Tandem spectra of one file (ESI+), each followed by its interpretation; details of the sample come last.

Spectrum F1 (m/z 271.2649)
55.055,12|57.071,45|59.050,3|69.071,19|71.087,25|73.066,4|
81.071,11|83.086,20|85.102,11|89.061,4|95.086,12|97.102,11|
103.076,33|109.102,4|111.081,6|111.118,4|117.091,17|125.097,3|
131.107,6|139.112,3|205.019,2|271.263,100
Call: Likely formula C17H34O2 ([M+H]+, ion C17H35O2+). Likely class: Fatty Acyls. (p = 0.97). Retention 3943 s.
Peak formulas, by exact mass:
m/z 271.263 precursor
m/z 139.112 C9H15O+ loss of C8H20O
m/z 131.107 C7H15O2+ loss of C10H20
m/z 125.097 C8H13O+ loss of C9H22O
m/z 117.091 C6H13O2+ loss of C11H22
m/z 111.118 C8H15+ loss of C9H20O2
m/z 111.081 C7H11O+ loss of C10H24O
m/z 109.102 C8H13+ loss of C9H22O2
m/z 103.076 C5H11O2+ loss of C12H24
m/z 97.102 C7H13+ loss of C10H22O2
m/z 95.086 C7H11+ loss of C10H24O2
m/z 85.102 C6H13+ loss of C11H22O2
m/z 83.086 C6H11+ loss of C11H24O2
m/z 81.071 C6H9+ loss of C11H26O2
m/z 73.066 C4H9O+ loss of C13H26O
m/z 71.087 C5H11+
m/z 69.071 C5H9+
m/z 57.071 C4H9+
m/z 55.055 C4H7+
Chance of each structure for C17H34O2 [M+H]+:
Methyl hexadecanoate, CCCCCCCCCCCCCCCC(=O)OC 38%
something else 62%

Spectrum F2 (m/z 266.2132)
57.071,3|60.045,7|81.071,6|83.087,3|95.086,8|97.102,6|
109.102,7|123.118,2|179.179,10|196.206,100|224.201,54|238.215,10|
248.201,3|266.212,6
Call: The ion is C16H28NO2+. (p = 0.93). Retention 3940 s.
Peak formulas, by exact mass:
m/z 266.212 precursor
m/z 224.201 C14H26NO+ loss of C2H2O
m/z 196.206 C13H26N+ loss of C3H2O2
m/z 179.179 C13H23+ loss of C3H5NO2
m/z 109.102 C8H13+ loss of C8H15NO2
m/z 97.102 C7H13+ loss of C9H15NO2
m/z 95.086 C7H11+ loss of C9H17NO2
m/z 81.071 C6H9+ loss of C10H19NO2
m/z 60.045 C2H6NO+

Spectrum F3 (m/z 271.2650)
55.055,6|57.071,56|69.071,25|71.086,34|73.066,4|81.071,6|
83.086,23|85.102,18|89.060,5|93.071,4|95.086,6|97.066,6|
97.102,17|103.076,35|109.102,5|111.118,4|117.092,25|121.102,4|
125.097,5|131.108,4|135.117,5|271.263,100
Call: Likely formula C17H34O2 ([M+H]+, ion C17H35O2+). Likely class: Fatty Acyls. (p = 0.99). Retention 3935 s.
Peak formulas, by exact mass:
m/z 271.263 precursor
m/z 135.117 C10H15+ loss of C7H20O2
m/z 131.108 C7H15O2+ loss of C10H20
m/z 125.097 C8H13O+ loss of C9H22O
m/z 121.102 C9H13+ loss of C8H22O2
m/z 117.092 C6H13O2+ loss of C11H22
m/z 111.118 C8H15+ loss of C9H20O2
m/z 109.102 C8H13+ loss of C9H22O2
m/z 103.076 C5H11O2+ loss of C12H24
m/z 97.102 C7H13+ loss of C10H22O2
m/z 97.066 C6H9O+ loss of C11H26O
m/z 95.086 C7H11+ loss of C10H24O2
m/z 93.071 C7H9+ loss of C10H26O2
m/z 85.102 C6H13+ loss of C11H22O2
m/z 83.086 C6H11+ loss of C11H24O2
m/z 81.071 C6H9+ loss of C11H26O2
m/z 71.086 C5H11+
m/z 69.071 C5H9+
m/z 57.071 C4H9+
m/z 55.055 C4H7+
Chance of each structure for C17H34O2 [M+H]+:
Methyl hexadecanoate, CCCCCCCCCCCCCCCC(=O)OC 38%
something else 62%

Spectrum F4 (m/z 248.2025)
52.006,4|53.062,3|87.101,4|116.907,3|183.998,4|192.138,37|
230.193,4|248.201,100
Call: The ion is C16H26NO+. (p = 0.94). Retention 3940 s.
Peak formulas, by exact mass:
m/z 248.201 precursor
m/z 192.138 C12H18NO+ loss of C4H8

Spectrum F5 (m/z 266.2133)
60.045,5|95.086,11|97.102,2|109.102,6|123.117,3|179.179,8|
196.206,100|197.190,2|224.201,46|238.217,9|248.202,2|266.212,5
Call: The ion is C16H28NO2+. (p = 0.93). Retention 3934 s.
Peak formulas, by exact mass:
m/z 266.212 precursor
m/z 238.217 C15H28NO+ loss of CO
m/z 224.201 C14H26NO+ loss of C2H2O
m/z 196.206 C13H26N+ loss of C3H2O2
m/z 179.179 C13H23+ loss of C3H5NO2
m/z 109.102 C8H13+ loss of C8H15NO2
m/z 95.086 C7H11+ loss of C9H17NO2
m/z 60.045 C2H6NO+

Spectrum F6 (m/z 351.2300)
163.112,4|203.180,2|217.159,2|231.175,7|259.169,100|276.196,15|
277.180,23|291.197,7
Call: Ion formula probably C19H31N2O4+. (p = 0.85). Retention 3934 s.
Peak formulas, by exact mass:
m/z 291.197 C18H27O3+ loss of CH4N2O
m/z 277.180 C17H25O3+ loss of C2H6N2O
m/z 276.196 C17H26NO2+ loss of C2H5NO2
m/z 259.169 C17H23O2+ loss of C2H8N2O2
m/z 231.175 C16H23O+ loss of C3H8N2O3
m/z 163.112 C11H15O+ loss of C8H16N2O3

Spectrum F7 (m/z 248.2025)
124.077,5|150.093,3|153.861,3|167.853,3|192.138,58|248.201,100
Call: Likely formula C16H25NO ([M+H]+, ion C16H26NO+). (p = 0.92). Retention 3944 s.
Peak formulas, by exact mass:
m/z 248.201 precursor
m/z 192.138 C12H18NO+ loss of C4H8
m/z 124.077 C7H10NO+ loss of C9H16
Chance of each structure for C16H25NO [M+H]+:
COc1ccc(NCC(C)CCC=C(C)C)cc1 13%
7-tert-butyl-2,2,4-trimethyl-3,4-dihydro-1H-quinolin-6-ol, CC1CC(C)(C)Nc2cc(C(C)(C)C)c(O)cc21 3%
something else 84%

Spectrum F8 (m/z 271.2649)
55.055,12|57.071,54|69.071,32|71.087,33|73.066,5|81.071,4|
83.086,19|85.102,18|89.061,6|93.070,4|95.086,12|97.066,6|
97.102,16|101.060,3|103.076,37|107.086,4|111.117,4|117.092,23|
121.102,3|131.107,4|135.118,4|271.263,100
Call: Likely formula C17H34O2 ([M+H]+, ion C17H35O2+). Likely class: Fatty Acyls. (p = 0.98). Retention 3944 s.
Peak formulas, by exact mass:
m/z 271.263 precursor
m/z 135.118 C10H15+ loss of C7H20O2
m/z 131.107 C7H15O2+ loss of C10H20
m/z 121.102 C9H13+ loss of C8H22O2
m/z 117.092 C6H13O2+ loss of C11H22
m/z 111.117 C8H15+ loss of C9H20O2
m/z 107.086 C8H11+ loss of C9H24O2
m/z 103.076 C5H11O2+ loss of C12H24
m/z 101.060 C5H9O2+ loss of C12H26
m/z 97.102 C7H13+ loss of C10H22O2
m/z 97.066 C6H9O+ loss of C11H26O
m/z 95.086 C7H11+ loss of C10H24O2
m/z 93.070 C7H9+ loss of C10H26O2
m/z 85.102 C6H13+ loss of C11H22O2
m/z 83.086 C6H11+ loss of C11H24O2
m/z 81.071 C6H9+ loss of C11H26O2
m/z 73.066 C4H9O+ loss of C13H26O
m/z 71.087 C5H11+
m/z 69.071 C5H9+
m/z 57.071 C4H9+
m/z 55.055 C4H7+
Chance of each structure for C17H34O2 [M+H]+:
Methyl hexadecanoate, CCCCCCCCCCCCCCCC(=O)OC 38%
something else 62%

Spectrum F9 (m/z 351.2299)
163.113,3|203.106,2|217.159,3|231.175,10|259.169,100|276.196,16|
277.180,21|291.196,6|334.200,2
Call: Ion formula probably C19H31N2O4+. (p = 0.85). Retention 3938 s.
Peak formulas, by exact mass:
m/z 291.196 C18H27O3+ loss of CH4N2O
m/z 277.180 C17H25O3+ loss of C2H6N2O
m/z 276.196 C17H26NO2+ loss of C2H5NO2
m/z 259.169 C17H23O2+ loss of C2H8N2O2
m/z 231.175 C16H23O+ loss of C3H8N2O3

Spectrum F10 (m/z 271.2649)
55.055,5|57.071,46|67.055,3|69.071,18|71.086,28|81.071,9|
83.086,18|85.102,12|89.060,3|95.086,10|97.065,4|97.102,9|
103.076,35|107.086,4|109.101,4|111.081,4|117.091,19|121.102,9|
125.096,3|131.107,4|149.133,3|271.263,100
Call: Likely formula C17H34O2 ([M+H]+, ion C17H35O2+). Likely class: Fatty Acyls. (p = 0.99). Retention 3941 s.
Peak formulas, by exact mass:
m/z 271.263 precursor
m/z 149.133 C11H17+ loss of C6H18O2
m/z 131.107 C7H15O2+ loss of C10H20
m/z 125.096 C8H13O+ loss of C9H22O
m/z 121.102 C9H13+ loss of C8H22O2
m/z 117.091 C6H13O2+ loss of C11H22
m/z 111.081 C7H11O+ loss of C10H24O
m/z 109.101 C8H13+ loss of C9H22O2
m/z 107.086 C8H11+ loss of C9H24O2
m/z 103.076 C5H11O2+ loss of C12H24
m/z 97.102 C7H13+ loss of C10H22O2
m/z 97.065 C6H9O+ loss of C11H26O
m/z 95.086 C7H11+ loss of C10H24O2
m/z 85.102 C6H13+ loss of C11H22O2
m/z 83.086 C6H11+ loss of C11H24O2
m/z 81.071 C6H9+ loss of C11H26O2
m/z 71.086 C5H11+
m/z 69.071 C5H9+
m/z 67.055 C5H7+
m/z 57.071 C4H9+
m/z 55.055 C4H7+
Chance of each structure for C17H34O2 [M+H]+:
Methyl hexadecanoate, CCCCCCCCCCCCCCCC(=O)OC 38%
something else 62%

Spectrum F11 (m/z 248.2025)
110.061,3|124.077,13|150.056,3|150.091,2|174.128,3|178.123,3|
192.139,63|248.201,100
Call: Likely formula C16H25NO ([M+H]+, ion C16H26NO+). (p = 0.93). Retention 3947 s.
Peak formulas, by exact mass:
m/z 248.201 precursor
m/z 192.139 C12H18NO+ loss of C4H8
m/z 178.123 C11H16NO+ loss of C5H10
m/z 174.128 C12H16N+ loss of C4H10O
m/z 124.077 C7H10NO+ loss of C9H16
m/z 110.061 C6H8NO+ loss of C10H18
Chance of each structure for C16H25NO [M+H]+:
COc1ccc(NCC(C)CCC=C(C)C)cc1 13%
7-tert-butyl-2,2,4-trimethyl-3,4-dihydro-1H-quinolin-6-ol, CC1CC(C)(C)Nc2cc(C(C)(C)C)c(O)cc21 3%
something else 84%

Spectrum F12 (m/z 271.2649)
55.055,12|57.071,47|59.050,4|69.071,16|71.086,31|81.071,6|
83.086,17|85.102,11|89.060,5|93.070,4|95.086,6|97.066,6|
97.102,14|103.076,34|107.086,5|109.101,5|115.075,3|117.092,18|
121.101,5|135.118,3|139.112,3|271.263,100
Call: Likely formula C17H34O2 ([M+H]+, ion C17H35O2+). (p = 0.98). Retention 3947 s.
Peak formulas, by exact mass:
m/z 271.263 precursor
m/z 139.112 C9H15O+ loss of C8H20O
m/z 135.118 C10H15+ loss of C7H20O2
m/z 121.101 C9H13+ loss of C8H22O2
m/z 117.092 C6H13O2+ loss of C11H22
m/z 115.075 C6H11O2+ loss of C11H24
m/z 109.101 C8H13+ loss of C9H22O2
m/z 107.086 C8H11+ loss of C9H24O2
m/z 103.076 C5H11O2+ loss of C12H24
m/z 97.102 C7H13+ loss of C10H22O2
m/z 97.066 C6H9O+ loss of C11H26O
m/z 95.086 C7H11+ loss of C10H24O2
m/z 93.070 C7H9+ loss of C10H26O2
m/z 85.102 C6H13+ loss of C11H22O2
m/z 83.086 C6H11+ loss of C11H24O2
m/z 81.071 C6H9+ loss of C11H26O2
m/z 71.086 C5H11+
m/z 69.071 C5H9+
m/z 59.050 C3H7O+
m/z 57.071 C4H9+
m/z 55.055 C4H7+
Chance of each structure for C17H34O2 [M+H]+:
Methyl hexadecanoate, CCCCCCCCCCCCCCCC(=O)OC 38%
something else 62%

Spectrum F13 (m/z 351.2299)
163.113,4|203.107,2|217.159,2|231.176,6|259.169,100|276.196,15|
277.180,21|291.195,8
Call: Ion formula probably C19H31N2O4+. (p = 0.85). Retention 3935 s.
Peak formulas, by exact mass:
m/z 291.195 C18H27O3+ loss of CH4N2O
m/z 277.180 C17H25O3+ loss of C2H6N2O
m/z 276.196 C17H26NO2+ loss of C2H5NO2
m/z 259.169 C17H23O2+ loss of C2H8N2O2
m/z 231.176 C16H23O+ loss of C3H8N2O3
m/z 163.113 C11H15O+ loss of C8H16N2O3

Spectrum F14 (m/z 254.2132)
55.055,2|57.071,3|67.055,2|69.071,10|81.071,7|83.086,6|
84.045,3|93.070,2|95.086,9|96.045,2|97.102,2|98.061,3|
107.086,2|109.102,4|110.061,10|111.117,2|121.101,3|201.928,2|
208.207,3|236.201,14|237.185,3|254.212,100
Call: The ion is C15H28NO2+. (p = 0.99). Retention 3935 s.
Peak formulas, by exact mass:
m/z 254.212 precursor
m/z 237.185 C15H25O2+ loss of NH3
m/z 236.201 C15H26NO+ loss of H2O
m/z 208.207 C14H26N+ loss of CH2O2
m/z 121.101 C9H13+ loss of C6H15NO2
m/z 111.117 C8H15+ loss of C7H13NO2
m/z 110.061 C6H8NO+ loss of C9H20O
m/z 109.102 C8H13+ loss of C7H15NO2
m/z 107.086 C8H11+ loss of C7H17NO2
m/z 98.061 C5H8NO+ loss of C10H20O
m/z 97.102 C7H13+ loss of C8H15NO2
m/z 96.045 C5H6NO+ loss of C10H22O
m/z 95.086 C7H11+ loss of C8H17NO2
m/z 93.070 C7H9+ loss of C8H19NO2
m/z 84.045 C4H6NO+ loss of C11H22O
m/z 83.086 C6H11+ loss of C9H17NO2
m/z 81.071 C6H9+ loss of C9H19NO2
m/z 69.071 C5H9+ loss of C10H19NO2
m/z 67.055 C5H7+ loss of C10H21NO2
m/z 57.071 C4H9+ loss of C11H19NO2
m/z 55.055 C4H7+ loss of C11H21NO2

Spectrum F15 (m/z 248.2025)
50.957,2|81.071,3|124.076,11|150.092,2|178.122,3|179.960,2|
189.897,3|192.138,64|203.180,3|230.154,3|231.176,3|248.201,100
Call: Likely formula C16H25NO ([M+H]+, ion C16H26NO+). (p = 0.91). Retention 3946 s.
Peak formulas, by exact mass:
m/z 248.201 precursor
m/z 231.176 C16H23O+ loss of NH3
m/z 203.180 C15H23+ loss of CH3NO
m/z 192.138 C12H18NO+ loss of C4H8
m/z 178.122 C11H16NO+ loss of C5H10
m/z 124.076 C7H10NO+ loss of C9H16
m/z 81.071 C6H9+ loss of C10H17NO
Chance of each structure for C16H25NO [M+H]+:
COc1ccc(NCC(C)CCC=C(C)C)cc1 13%
7-tert-butyl-2,2,4-trimethyl-3,4-dihydro-1H-quinolin-6-ol, CC1CC(C)(C)Nc2cc(C(C)(C)C)c(O)cc21 3%
something else 84%

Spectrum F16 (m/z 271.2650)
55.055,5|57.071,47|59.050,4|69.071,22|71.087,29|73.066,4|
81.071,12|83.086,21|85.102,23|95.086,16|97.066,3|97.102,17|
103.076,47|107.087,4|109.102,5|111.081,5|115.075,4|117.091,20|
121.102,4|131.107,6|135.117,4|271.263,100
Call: Likely formula C17H34O2 ([M+H]+, ion C17H35O2+). Likely class: Fatty Acyls. (p = 0.99). Retention 3938 s.
Peak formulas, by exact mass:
m/z 271.263 precursor
m/z 135.117 C10H15+ loss of C7H20O2
m/z 131.107 C7H15O2+ loss of C10H20
m/z 121.102 C9H13+ loss of C8H22O2
m/z 117.091 C6H13O2+ loss of C11H22
m/z 115.075 C6H11O2+ loss of C11H24
m/z 111.081 C7H11O+ loss of C10H24O
m/z 109.102 C8H13+ loss of C9H22O2
m/z 107.087 C8H11+ loss of C9H24O2
m/z 103.076 C5H11O2+ loss of C12H24
m/z 97.102 C7H13+ loss of C10H22O2
m/z 97.066 C6H9O+ loss of C11H26O
m/z 95.086 C7H11+ loss of C10H24O2
m/z 85.102 C6H13+ loss of C11H22O2
m/z 83.086 C6H11+ loss of C11H24O2
m/z 81.071 C6H9+ loss of C11H26O2
m/z 73.066 C4H9O+ loss of C13H26O
m/z 71.087 C5H11+
m/z 69.071 C5H9+
m/z 57.071 C4H9+
m/z 55.055 C4H7+
Chance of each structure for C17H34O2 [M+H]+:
Methyl hexadecanoate, CCCCCCCCCCCCCCCC(=O)OC 38%
something else 62%

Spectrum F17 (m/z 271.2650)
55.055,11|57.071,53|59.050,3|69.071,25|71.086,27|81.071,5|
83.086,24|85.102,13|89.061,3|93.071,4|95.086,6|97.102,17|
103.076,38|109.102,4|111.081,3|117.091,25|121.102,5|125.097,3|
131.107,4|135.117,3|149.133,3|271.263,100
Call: Likely formula C17H34O2 ([M+H]+, ion C17H35O2+). Likely class: Fatty Acyls. (p = 0.98). Retention 3936 s.
Peak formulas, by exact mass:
m/z 271.263 precursor
m/z 149.133 C11H17+ loss of C6H18O2
m/z 135.117 C10H15+ loss of C7H20O2
m/z 131.107 C7H15O2+ loss of C10H20
m/z 125.097 C8H13O+ loss of C9H22O
m/z 121.102 C9H13+ loss of C8H22O2
m/z 117.091 C6H13O2+ loss of C11H22
m/z 111.081 C7H11O+ loss of C10H24O
m/z 109.102 C8H13+ loss of C9H22O2
m/z 103.076 C5H11O2+ loss of C12H24
m/z 97.102 C7H13+ loss of C10H22O2
m/z 95.086 C7H11+ loss of C10H24O2
m/z 93.071 C7H9+ loss of C10H26O2
m/z 85.102 C6H13+ loss of C11H22O2
m/z 83.086 C6H11+ loss of C11H24O2
m/z 81.071 C6H9+ loss of C11H26O2
m/z 71.086 C5H11+
m/z 69.071 C5H9+
m/z 59.050 C3H7O+
m/z 57.071 C4H9+
m/z 55.055 C4H7+
Chance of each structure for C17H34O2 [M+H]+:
Methyl hexadecanoate, CCCCCCCCCCCCCCCC(=O)OC 38%
something else 62%

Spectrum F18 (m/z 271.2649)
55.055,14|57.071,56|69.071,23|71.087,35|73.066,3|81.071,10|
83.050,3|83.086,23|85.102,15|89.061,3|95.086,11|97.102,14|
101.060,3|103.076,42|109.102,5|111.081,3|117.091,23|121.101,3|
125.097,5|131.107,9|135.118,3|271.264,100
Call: Likely formula C17H34O2 ([M+H]+, ion C17H35O2+). Likely class: Fatty Acyls. (p = 0.98). Retention 3949 s.
Peak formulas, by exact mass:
m/z 271.264 precursor
m/z 135.118 C10H15+ loss of C7H20O2
m/z 131.107 C7H15O2+ loss of C10H20
m/z 125.097 C8H13O+ loss of C9H22O
m/z 121.101 C9H13+ loss of C8H22O2
m/z 117.091 C6H13O2+ loss of C11H22
m/z 111.081 C7H11O+ loss of C10H24O
m/z 109.102 C8H13+ loss of C9H22O2
m/z 103.076 C5H11O2+ loss of C12H24
m/z 101.060 C5H9O2+ loss of C12H26
m/z 97.102 C7H13+ loss of C10H22O2
m/z 95.086 C7H11+ loss of C10H24O2
m/z 85.102 C6H13+ loss of C11H22O2
m/z 83.086 C6H11+ loss of C11H24O2
m/z 83.050 C5H7O+ loss of C12H28O
m/z 81.071 C6H9+ loss of C11H26O2
m/z 73.066 C4H9O+ loss of C13H26O
m/z 71.087 C5H11+
m/z 69.071 C5H9+
m/z 57.071 C4H9+
m/z 55.055 C4H7+
Chance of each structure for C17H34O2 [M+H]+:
Methyl hexadecanoate, CCCCCCCCCCCCCCCC(=O)OC 38%
something else 62%

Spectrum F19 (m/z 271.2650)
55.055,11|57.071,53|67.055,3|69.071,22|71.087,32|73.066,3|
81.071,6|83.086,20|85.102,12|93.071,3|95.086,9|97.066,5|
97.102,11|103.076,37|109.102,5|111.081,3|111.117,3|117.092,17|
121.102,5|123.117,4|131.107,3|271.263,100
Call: Likely formula C17H34O2 ([M+H]+, ion C17H35O2+). Likely class: Fatty Acyls. (p = 0.98). Retention 3939 s.
Peak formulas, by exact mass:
m/z 271.263 precursor
m/z 131.107 C7H15O2+ loss of C10H20
m/z 123.117 C9H15+ loss of C8H20O2
m/z 121.102 C9H13+ loss of C8H22O2
m/z 117.092 C6H13O2+ loss of C11H22
m/z 111.117 C8H15+ loss of C9H20O2
m/z 111.081 C7H11O+ loss of C10H24O
m/z 109.102 C8H13+ loss of C9H22O2
m/z 103.076 C5H11O2+ loss of C12H24
m/z 97.102 C7H13+ loss of C10H22O2
m/z 97.066 C6H9O+ loss of C11H26O
m/z 95.086 C7H11+ loss of C10H24O2
m/z 93.071 C7H9+ loss of C10H26O2
m/z 85.102 C6H13+ loss of C11H22O2
m/z 83.086 C6H11+ loss of C11H24O2
m/z 81.071 C6H9+ loss of C11H26O2
m/z 73.066 C4H9O+ loss of C13H26O
m/z 71.087 C5H11+
m/z 69.071 C5H9+
m/z 67.055 C5H7+
m/z 57.071 C4H9+
m/z 55.055 C4H7+
Chance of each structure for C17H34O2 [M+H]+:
Methyl hexadecanoate, CCCCCCCCCCCCCCCC(=O)OC 38%
something else 62%

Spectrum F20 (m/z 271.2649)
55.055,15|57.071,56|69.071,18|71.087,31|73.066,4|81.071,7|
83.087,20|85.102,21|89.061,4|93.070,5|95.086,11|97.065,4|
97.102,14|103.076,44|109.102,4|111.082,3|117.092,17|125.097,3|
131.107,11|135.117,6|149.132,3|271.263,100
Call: Likely formula C17H34O2 ([M+H]+, ion C17H35O2+). Likely class: Fatty Acyls. (p = 0.98). Retention 3946 s.
Peak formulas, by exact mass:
m/z 271.263 precursor
m/z 135.117 C10H15+ loss of C7H20O2
m/z 131.107 C7H15O2+ loss of C10H20
m/z 125.097 C8H13O+ loss of C9H22O
m/z 117.092 C6H13O2+ loss of C11H22
m/z 111.082 C7H11O+ loss of C10H24O
m/z 109.102 C8H13+ loss of C9H22O2
m/z 103.076 C5H11O2+ loss of C12H24
m/z 97.102 C7H13+ loss of C10H22O2
m/z 97.065 C6H9O+ loss of C11H26O
m/z 95.086 C7H11+ loss of C10H24O2
m/z 93.070 C7H9+ loss of C10H26O2
m/z 85.102 C6H13+ loss of C11H22O2
m/z 83.087 C6H11+ loss of C11H24O2
m/z 81.071 C6H9+ loss of C11H26O2
m/z 73.066 C4H9O+ loss of C13H26O
m/z 71.087 C5H11+
m/z 69.071 C5H9+
m/z 57.071 C4H9+
m/z 55.055 C4H7+
Chance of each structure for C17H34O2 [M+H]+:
Methyl hexadecanoate, CCCCCCCCCCCCCCCC(=O)OC 38%
something else 62%

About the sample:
Species: Streptomyces coelicolor
Acquired on: Diones UltiMate 3000
Preparation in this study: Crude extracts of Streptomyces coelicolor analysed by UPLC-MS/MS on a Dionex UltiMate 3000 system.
Project: Streptomyces data August 2019
